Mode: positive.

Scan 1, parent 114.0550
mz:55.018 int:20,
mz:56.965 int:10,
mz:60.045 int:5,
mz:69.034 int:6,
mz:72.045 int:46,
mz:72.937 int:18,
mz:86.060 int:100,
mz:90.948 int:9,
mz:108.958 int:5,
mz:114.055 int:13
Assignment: Ion formula C5H8NO2+; adduct and structure open. It comes off at 1.9 min. Energy setting: 40.
Annotated peaks: m/z 55.018 C3H3O+ | m/z 60.045 C2H6NO+ | m/z 69.034 C4H5O+ | m/z 72.045 C3H6NO+ | m/z 86.060 C4H8NO+ | m/z 114.055 C5H8NO2+ precursor

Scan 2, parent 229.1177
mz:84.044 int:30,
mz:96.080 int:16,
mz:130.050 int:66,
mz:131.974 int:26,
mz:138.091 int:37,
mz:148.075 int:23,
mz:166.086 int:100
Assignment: Ion formula C10H17N2O4+; adduct and structure open. It comes off at 1.9 min. Energy setting: 40.
Annotated peaks: m/z 84.044 C4H6NO+ | m/z 130.050 C5H8NO3+ | m/z 138.091 C8H12NO+ | m/z 148.075 C9H10NO+ | m/z 166.086 C9H12NO2+

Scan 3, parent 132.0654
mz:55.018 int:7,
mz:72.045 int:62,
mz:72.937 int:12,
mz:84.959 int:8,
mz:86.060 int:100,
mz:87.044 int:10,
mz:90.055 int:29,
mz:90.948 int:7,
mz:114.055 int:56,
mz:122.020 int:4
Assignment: Ion formula C5H10NO3+; adduct and structure open. Likely class: Carboxylic acids and derivatives. It comes off at 1.9 min. Energy setting: 40.
Annotated peaks: m/z 55.018 C3H3O+ | m/z 72.045 C3H6NO+ | m/z 86.060 C4H8NO+ | m/z 87.044 C4H7O2+ | m/z 90.055 C3H8NO2+ | m/z 114.055 C5H8NO2+

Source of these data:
Sample origin: Canis lupus familiaris
Acquired on: Thermo Q Exactive Orbitrap
Sample metadata: material: serum; chromatography: Reversed phase; ACE Excel 2 C18-PFP (100 x 2.1mm, 2um)
Data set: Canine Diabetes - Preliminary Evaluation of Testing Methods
